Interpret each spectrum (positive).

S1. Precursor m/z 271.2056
84.9601 ... 1337; 95.0857 ... 1140 (C7H11+); 107.0860 ... 776 (C8H11+); 121.1012 ... 877 (C9H13+); 145.1013 ... 637 (C11H13+); 147.1168 ... 2295 (C11H15+); 174.9013 ... 1042; 192.9109 ... 2768; 197.1313 ... 682; 211.1488 ... 833 (C16H19+); 213.0161 ... 568; 248.9002 ... 889; 253.1954 ... 4527 (C19H25+); 271.2053 ... 10000 (precursor)
Call: The ion is C19H27O+. tR 2.2 min.
Chance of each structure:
  CC12CC=CCC1CCC1C2=CCC2CCC(=O)C21C as [M+H]+: 13%
  C=C1CCC2C(=CCC3C2CCC2(C)C(=O)CCC32)C1 as [M+H]+: 11%
  Dehydroepiandrosterone, CC12CCC3C(CC=C4CC(O)CCC43C)C1CCC2=O as [M+H-H2O]+: 10%
  Androsta-3,5-dien-17-one, CC12CCC3C(CC=C4C=CCCC43C)C1CCC2=O as [M+H]+: 9%
  androstanedione, CC12CCC3C(CCC4CC(=O)CCC43C)C1CCC2=O as [M+H-H2O]+: 4%
  none of these: 53%

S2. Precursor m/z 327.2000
89.0599 ... 10000 (C4H9O2+); 133.0860 ... 4729 (C6H13O3+); 177.1125 ... 787 (C8H17O4+)
Call: Best structure, with high confidence: heptaethylene glycol, OCCOCCOCCOCCOCCOCCOCCO (C14H30O8, [M+H]+). Likely class: Organooxygen compounds. tR 2.2 min.
Chance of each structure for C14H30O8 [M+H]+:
  heptaethylene glycol, OCCOCCOCCOCCOCCOCCOCCO: 98%
  none of these: 2%

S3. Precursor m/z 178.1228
58.0657 ... 1880 (C3H8N+); 65.9106 ... 279; 66.0590 ... 304; 88.0216 ... 477; 91.0543 ... 1757 (C7H7+); 119.0493 ... 4153 (C8H7O+); 131.9743 ... 610; 155.9751 ... 753; 164.0636 ... 343; 178.1228 ... 10000 (precursor)
Call: The ion is C11H16NO+. tR 2.2 min.
Chance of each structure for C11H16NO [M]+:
  trimethyl(phenacyl)azanium, C[N+](C)(C)CC(=O)c1ccccc1: 23%
  (3-formylphenyl)methyl-trimethylazanium, C[N+](C)(C)Cc1cccc(C=O)c1: 18%
  (2-formylphenyl)methyl-trimethylazanium, C[N+](C)(C)Cc1ccccc1C=O: 17%
  (4-formylphenyl)methyl-trimethylazanium, C[N+](C)(C)Cc1ccc(C=O)cc1: 4%
  none of these: 38%

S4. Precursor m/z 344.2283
87.0443 ... 376; 89.0599 ... 10000 (C4H9O2+); 133.0861 ... 6143 (C6H13O3+); 177.1126 ... 1399 (C8H17O4+); 327.2018 ... 2810 (C14H31O8+)
Call: Best structure, with high confidence: heptaethylene glycol, OCCOCCOCCOCCOCCOCCOCCO (C14H30O8, [M+NH4]+). Likely class: Organooxygen compounds. tR 2.2 min.
Chance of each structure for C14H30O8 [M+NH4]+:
  heptaethylene glycol, OCCOCCOCCOCCOCCOCCOCCO: 96%
  none of these: 4%

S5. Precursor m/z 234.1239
134.0711 ... 343; 146.0606 ... 413 (C9H8NO+); 171.0917 ... 330; 198.1031 ... 1357 (C12H12N3+); 216.1135 ... 9370 (C12H14N3O+); 234.1241 ... 10000 (precursor)
Call: Tentative composition C12H16N3O2+. tR 2.3 min.

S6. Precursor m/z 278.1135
186.1037 ... 417 (C11H12N3+); 198.1034 ... 810 (C12H12N3+); 216.1136 ... 10000 (C12H14N3O+); 217.1164 ... 542; 242.0926 ... 2905 (C13H12N3O2+); 260.1034 ... 1826 (C13H14N3O3+); 278.1153 ... 1168 (precursor)
Call: Ion C13H16N3O4+, likely [M+H]+ of C13H15N3O4; structure open. tR 2.3 min.

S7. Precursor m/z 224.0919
93.0560 ... 436; 93.0702 ... 803 (C7H9+); 119.0491 ... 563 (C8H7O+); 121.0648 ... 784 (C8H9O+); 125.0707 ... 869; 141.9588 ... 900; 164.0708 ... 10000 (C9H10NO2+); 165.0550 ... 999 (C9H9O3+); 178.9823 ... 453; 182.0813 ... 986 (C9H12NO3+); 207.1141 ... 611
Call: The ion is C11H14NO4+. tR 2.3 min.

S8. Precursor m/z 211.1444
91.0541 ... 420 (C7H7+); 105.0702 ... 389 (C8H9+); 128.9509 ... 547; 129.8565 ... 427; 146.9611 ... 617; 151.1234 ... 1549 (C9H15N2+); 183.1442 ... 399; 187.8363 ... 418; 193.1339 ... 2751 (C11H17N2O+); 211.1446 ... 10000 (precursor)
Call: Ion C11H19N2O2+, likely [M+H]+ of C11H18N2O2; structure open. tR 2.3 min.

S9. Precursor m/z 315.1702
55.0548 ... 2988 (C4H7+); 83.0493 ... 1652 (C5H7O+); 101.0599 ... 5049 (C5H9O2+); 107.0491 ... 511 (C7H7O+); 109.0764 ... 1041 (C6H9N2+); 123.0442 ... 270; 215.1184 ... 8379 (C13H15N2O+); 215.1395 ... 278; 216.1205 ... 305; 297.1817 ... 276; 315.1700 ... 10000 (precursor)
Call: Tentative composition C18H23N2O3+. tR 2.4 min.

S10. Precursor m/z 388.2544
87.0441 ... 370; 89.0599 ... 10000 (C4H9O2+); 133.0860 ... 6382 (C6H13O3+); 177.1123 ... 1740 (C8H17O4+); 371.2280 ... 1921 (C16H35O9+)
Call: Best structure, with high confidence: Octaethylene glycol, OCCOCCOCCOCCOCCOCCOCCOCCO (C16H34O9, [M+NH4]+). Likely class: Organooxygen compounds. tR 2.5 min.
Chance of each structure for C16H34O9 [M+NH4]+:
  Octaethylene glycol, OCCOCCOCCOCCOCCOCCOCCOCCO: 90%
  none of these: 10%

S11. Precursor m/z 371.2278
87.0445 ... 455 (C4H7O2+); 89.0599 ... 10000 (C4H9O2+); 133.0860 ... 5371 (C6H13O3+); 177.1121 ... 1288 (C8H17O4+)
Call: Best structure, with high confidence: Octaethylene glycol, OCCOCCOCCOCCOCCOCCOCCOCCO (C16H34O9, [M+H]+). Likely class: Organooxygen compounds. tR 2.5 min.
Chance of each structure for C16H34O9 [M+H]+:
  Octaethylene glycol, OCCOCCOCCOCCOCCOCCOCCOCCO: 92%
  none of these: 8%

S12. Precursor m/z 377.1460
57.0341 ... 825 (C3H5O+); 69.0340 ... 1294 (C4H5O+); 81.0338 ... 371 (C5H5O+); 99.0442 ... 856 (C5H7O2+); 172.0873 ... 793 (C10H10N3+); 216.0771 ... 720 (C11H10N3O2+); 243.0879 ... 10000 (C12H11N4O2+); 244.0914 ... 331; 377.1466 ... 9629 (precursor)
Call: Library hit: Riboflavin; C17H20N4O6; [M+H]+; c12cc(C)c(C)cc1n(CC(O)C(O)C(O)CO)c1nc(=O)nc(O)c-1n2. Compound class: Pteridines and derivatives. tR 2.5 min.

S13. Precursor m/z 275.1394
70.0652 ... 406 (C4H8N+); 75.0363 ... 401; 82.9674 ... 426; 84.0811 ... 4658 (C5H10N+); 101.0602 ... 1564 (C5H9O2+); 108.0813 ... 470 (C7H10N+); 112.0758 ... 10000 (C6H10NO+); 130.0866 ... 5781 (C6H12NO2+); 135.0807 ... 509 (C9H11O+); 138.0555 ... 530 (C7H8NO2+); 140.0709 ... 6729 (C7H10NO2+); 155.0619 ... 435; 163.0752 ... 724 (C10H11O2+); 181.0873 ... 552; 233.1198 ... 468; 257.1283 ... 3682 (C15H17N2O2+); 275.1399 ... 2032 (precursor)
Call: Ion C15H19N2O3+, likely [M+H]+ of C15H18N2O3; structure open. tR 2.5 min.
Chance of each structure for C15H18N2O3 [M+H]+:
  O=C(O)CCCCNCC(=O)c1c[nH]c2ccccc12 (in silico): 10%
  none of these: 90%

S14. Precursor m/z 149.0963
55.0184 ... 1174 (C3H3O+); 71.9297 ... 482; 72.9375 ... 190; 79.0546 ... 2338 (C6H7+); 89.9401 ... 858; 91.0544 ... 684 (C7H7+); 93.0701 ... 4558 (C7H9+); 105.0701 ... 1410 (C8H9+); 107.0490 ... 163; 107.0856 ... 3279 (C8H11+); 107.9506 ... 1136; 113.9635 ... 441; 121.0651 ... 266 (C8H9O+); 121.1013 ... 1650 (C9H13+); 125.9610 ... 1212; 130.9666 ... 1770; 131.0859 ... 1141 (C10H11+); 149.0963 ... 10000 (precursor)
Call: The ion is C10H13O+. tR 2.5 min.

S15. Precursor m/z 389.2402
54.9717 ... 343; 72.0813 ... 394; 83.0857 ... 558 (C6H11+); 85.0879 ... 424; 86.0967 ... 10000 (C5H12N+); 126.0914 ... 1016 (C7H12NO+); 164.0709 ... 7500 (C9H10NO2+); 173.1289 ... 8701 (C8H17N2O2+); 182.0814 ... 3145 (C9H12NO3+); 189.1233 ... 5659 (C8H17N2O3+); 201.1235 ... 4236 (C9H17N2O3+); 291.1697 ... 657 (C16H23N2O3+)
Call: Ion C17H33N4O6+, likely [M+H]+ of C17H32N4O6; structure open. Likely class: Polypeptides. tR 2.6 min.
Chance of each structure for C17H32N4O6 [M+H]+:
  CC(C)CC(NC(=O)C(N)CO)C(=O)NC(CC(C)C)C(=O)NCC(=O)O (in silico): 12%
  CCC(C)C(NC(=O)C(N)CO)C(=O)NC(CC(C)C)C(=O)NCC(=O)O (in silico): 3%
  none of these: 85%

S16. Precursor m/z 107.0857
53.0394 ... 771 (C4H5+); 63.0522 ... 398; 65.0393 ... 773 (C5H5+); 67.0548 ... 773 (C5H7+); 71.9299 ... 720; 79.0546 ... 10000 (C6H7+); 89.9409 ... 587; 91.0544 ... 5703 (C7H7+); 97.0085 ... 760; 105.0704 ... 2399; 107.0858 ... 6372 (precursor)
Call: The ion is C8H11+. tR 2.6 min.

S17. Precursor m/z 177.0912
79.0545 ... 740 (C6H7+); 91.0544 ... 1082 (C7H7+); 93.0700 ... 1245 (C7H9+); 95.0493 ... 1531 (C6H7O+); 105.0701 ... 731 (C8H9+); 107.0495 ... 422 (C7H7O+); 107.0857 ... 792 (C8H11+); 111.0442 ... 329 (C6H7O2+); 117.0701 ... 2910 (C9H9+); 119.0493 ... 1277 (C8H7O+); 121.1014 ... 295 (C9H13+); 131.0858 ... 4082 (C10H11+); 133.0650 ... 403 (C9H9O+); 133.1018 ... 296 (C10H13+); 135.0809 ... 754 (C9H11O+); 149.0965 ... 5903 (C10H13O+); 159.0808 ... 3828 (C11H11O+); 177.0913 ... 10000 (precursor)
Call: Ion C11H13O2+, likely [M+H]+ of C11H12O2; structure open. tR 2.6 min.
Chance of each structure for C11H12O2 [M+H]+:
  tetracyclo[6.3.0.02,6.05,9]undecane-3,11-dione, O=C1CC2C3CC(=O)C4C3CC2C14: 6%
  2,3a,5,6,7,7a-hexahydro-1H-cyclopenta[a]pentalene-3,4-dione, O=C1CCC2=C1C1C(=O)CCC1C2: 4%
  none of these: 90%

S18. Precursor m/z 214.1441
56.0502 ... 1461 (C3H6N+); 70.0656 ... 2332 (C4H8N+); 73.9121 ... 383; 79.0548 ... 450 (C6H7+); 84.9602 ... 681; 85.0293 ... 461 (C4H5O2+); 88.0760 ... 522 (C4H10NO+); 112.0761 ... 1689 (C6H10NO+); 116.1077 ... 381 (C6H14NO+); 120.0429 ... 405; 124.1128 ... 741 (C8H14N+); 131.9304 ... 498; 131.9752 ... 503; 149.9412 ... 1367; 154.1240 ... 383; 154.9911 ... 469; 196.1338 ... 8096 (C11H18NO2+); 214.1443 ... 10000 (precursor)
Call: The ion is C11H20NO3+. tR 2.6 min.

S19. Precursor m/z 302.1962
55.0548 ... 500 (C4H7+); 81.0702 ... 152; 83.0495 ... 380 (C5H7O+); 84.0811 ... 451 (C5H10N+); 93.0704 ... 140; 100.0758 ... 941 (C5H10NO+); 101.0600 ... 1318 (C5H9O2+); 112.0760 ... 4482 (C6H10NO+); 121.1014 ... 180 (C9H13+); 140.0709 ... 3723 (C7H10NO2+); 149.0966 ... 465 (C10H13O+); 166.1234 ... 461 (C10H16NO+); 184.1336 ... 1365 (C10H18NO2+); 202.1432 ... 371 (C10H20NO3+); 238.1813 ... 454 (C14H24NO2+); 266.1758 ... 2717 (C15H24NO3+); 267.1777 ... 143; 302.1966 ... 10000 (precursor)
Call: Ion C15H28NO5+, likely [M+H]+ of C15H27NO5; structure open. Likely class: Fatty Acyls. tR 2.6 min.

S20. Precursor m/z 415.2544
84.0577 ... 325; 86.0966 ... 407; 89.0599 ... 10000 (C4H9O2+); 91.1171 ... 371; 105.9008 ... 423; 133.0862 ... 6973 (C6H13O3+); 165.8761 ... 376; 167.0910 ... 376; 177.1130 ... 1764 (C8H17O4+); 182.0024 ... 360; 261.8366 ... 409; 270.9376 ... 388
Call: Best structure, with high confidence: Nonaethylene glycol, OCCOCCOCCOCCOCCOCCOCCOCCOCCO (C18H38O10, [M+H]+). Likely class: Organooxygen compounds. tR 2.6 min.
Chance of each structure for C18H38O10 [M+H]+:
  Nonaethylene glycol, OCCOCCOCCOCCOCCOCCOCCOCCOCCO: 90%
  none of these: 10%

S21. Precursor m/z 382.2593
79.0546 ... 227 (C6H7+); 91.0545 ... 698 (C7H7+); 94.0651 ... 667 (C6H8N+); 105.0700 ... 393 (C8H9+); 116.0707 ... 224 (C5H10NO2+); 117.0702 ... 224 (C9H9+); 121.0650 ... 367 (C8H9O+); 134.0966 ... 261 (C9H12N+); 194.1542 ... 224 (C12H20NO+); 212.1647 ... 330 (C12H22NO2+); 226.1803 ... 318 (C13H24NO2+); 230.1754 ... 644 (C12H24NO3+); 244.1914 ... 794 (C13H26NO3+); 310.2164 ... 439 (C21H28NO+); 328.2280 ... 645 (C21H30NO2+); 346.2382 ... 874 (C21H32NO3+); 364.2491 ... 1617 (C21H34NO4+); 382.2597 ... 10000 (precursor)
Call: Ion C21H36NO5+, likely [M+H]+ of C21H35NO5; structure open. tR 2.7 min.

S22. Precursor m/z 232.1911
55.0549 ... 1041 (C4H7+); 69.0340 ... 511 (C4H5O+); 83.0494 ... 767 (C5H7O+); 84.0811 ... 2042 (C5H10N+); 84.9601 ... 274; 86.0604 ... 450 (C4H8NO+); 88.0758 ... 194 (C4H10NO+); 100.0759 ... 854 (C5H10NO+); 101.0600 ... 1722 (C5H9O2+); 104.0708 ... 488 (C4H10NO2+); 111.0444 ... 279 (C6H7O2+); 112.0759 ... 4165 (C6H10NO+); 114.1281 ... 1410 (C7H16N+); 130.0864 ... 1108 (C6H12NO2+); 196.1698 ... 1787 (C12H22NO+); 204.9334 ... 199; 214.1807 ... 3916 (C12H24NO2+); 232.1912 ... 10000 (precursor)
Call: Ion C12H26NO3+, likely [M+H]+ of C12H25NO3; structure open. tR 2.7 min.

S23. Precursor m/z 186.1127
55.0548 ... 438 (C4H7+); 83.0858 ... 1245 (C6H11+); 126.0916 ... 10000 (C7H12NO+); 127.0950 ... 348; 186.1128 ... 3313 (precursor)
Call: The ion is C9H16NO3+. tR 2.7 min.

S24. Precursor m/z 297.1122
81.0701 ... 577 (C6H9+); 121.1011 ... 443; 123.0443 ... 6963 (C7H7O2+); 145.0650 ... 1410 (C10H9O+); 149.0600 ... 3484 (C9H9O2+); 159.0815 ... 333 (C11H11O+); 161.0594 ... 1873 (C10H9O2+); 171.1168 ... 375; 187.0755 ... 3586 (C12H11O2+); 227.1074 ... 330 (C15H15O2+); 232.9276 ... 3225; 237.0916 ... 319 (C16H13O2+); 250.9393 ... 1564; 251.1064 ... 950 (C17H15O2+); 255.1017 ... 452 (C16H15O3+); 279.1014 ... 5029 (C18H15O3+); 279.2111 ... 578; 297.1118 ... 10000 (precursor)
Call: The ion is C18H17O4+. tR 2.7 min.

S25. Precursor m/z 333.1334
105.0704 ... 614 (C8H9+); 123.0443 ... 5679 (C7H7O2+); 145.0646 ... 2084 (C10H9O+); 147.1174 ... 490 (C11H15+); 149.0600 ... 10000 (C9H9O2+); 161.0603 ... 1617 (C10H9O2+); 171.1165 ... 532 (C13H15+); 179.0708 ... 627 (C10H11O3+); 187.0758 ... 3677 (C12H11O2+); 205.0858 ... 2739 (C12H13O3+); 227.1081 ... 487; 251.1083 ... 586; 255.1023 ... 551 (C16H15O3+); 279.1019 ... 3877 (C18H15O3+); 279.2115 ... 673; 297.1118 ... 6289 (C18H17O4+); 297.2197 ... 1324; 315.2327 ... 1192
Call: The ion is C18H21O6+. tR 2.7 min.

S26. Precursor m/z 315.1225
81.0704 ... 1610 (C6H9+); 86.0967 ... 2625; 123.0445 ... 5642 (C7H7O2+); 128.0713 ... 1040; 133.1018 ... 2778 (C10H13+); 145.0649 ... 1159 (C10H9O+); 147.1174 ... 1163 (C11H15+); 149.0600 ... 7195 (C9H9O2+); 159.1177 ... 1062 (C12H15+); 161.1331 ... 1300; 187.0756 ... 3392 (C12H11O2+); 197.1332 ... 1047 (C15H17+); 205.0864 ... 5468 (C12H13O3+); 251.1789 ... 1279; 279.1017 ... 8922 (C18H15O3+); 279.2111 ... 1723; 297.1128 ... 10000 (C18H17O4+); 297.2224 ... 4679
Call: Formula only (level 4): C18H18O5, [M+H]+. tR 2.7 min.

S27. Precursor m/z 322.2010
55.0549 ... 850 (C4H7+); 83.0496 ... 302 (C5H7O+); 101.0600 ... 1735 (C5H9O2+); 108.0814 ... 199 (C7H10N+); 119.0869 ... 191; 126.0912 ... 254 (C7H12NO+); 136.0760 ... 168 (C8H10NO+); 138.0914 ... 257 (C8H12NO+); 150.0547 ... 170 (C8H8NO2+); 164.0707 ... 302 (C9H10NO2+); 166.0870 ... 238 (C9H12NO2+); 170.8722 ... 159; 176.1436 ... 304 (C12H18N+); 180.1028 ... 600 (C10H14NO2+); 196.0969 ... 885 (C10H14NO3+); 204.1385 ... 2817 (C13H18NO+); 222.1492 ... 2837 (C13H20NO2+); 322.2019 ... 10000 (precursor)
Call: The ion is C18H28NO4+. tR 2.8 min.

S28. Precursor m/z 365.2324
81.0703 ... 1630 (C6H9+); 93.0702 ... 1454 (C7H9+); 95.0859 ... 1791 (C7H11+); 105.0702 ... 830 (C8H9+); 119.0856 ... 699 (C9H11+); 131.0859 ... 1451 (C10H11+); 133.1017 ... 2057 (C10H13+); 145.1015 ... 2277 (C11H13+); 157.1017 ... 1570 (C12H13+); 159.1173 ... 1934 (C12H15+); 251.1788 ... 1199 (C19H23+); 257.1917 ... 1653; 283.2053 ... 702 (C20H27O+); 293.1909 ... 2102 (C21H25O+); 311.2011 ... 7007 (C21H27O2+); 329.2114 ... 3616 (C21H29O3+); 347.2212 ... 1625 (C21H31O4+); 365.2333 ... 10000 (precursor)
Call: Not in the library, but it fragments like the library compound (CC(CCC(=O)O)C1CCC2C3C(=O)C(O)C4CC(O)CCC4(C)C3CCC12C) offset by -42.0470 = -C3H6. 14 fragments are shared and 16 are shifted. Likely C21H32O5, observed as [M+H]+. The formula is firmer than the structure. tR 2.8 min.

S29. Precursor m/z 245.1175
130.0499 ... 337; 172.0886 ... 10000 (C12H12O+•); 173.0922 ... 522; 185.0963 ... 2786 (C13H13O+); 199.1118 ... 341; 200.1647 ... 351; 230.0941 ... 1310 (C14H14O3+•); 245.1174 ... 3960 (precursor)
Call: The ion is C15H17O3+. tR 2.8 min.

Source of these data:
Organism: Rattus norvegicus
Mass spectrometer: Q Exactive
Preparation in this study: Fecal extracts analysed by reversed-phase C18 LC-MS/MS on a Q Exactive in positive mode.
Treatment: prebiotic diet
Setting: normal light-dark cycle
Material: feces
Dataset: ONR Primary - Rat - fecal
Repository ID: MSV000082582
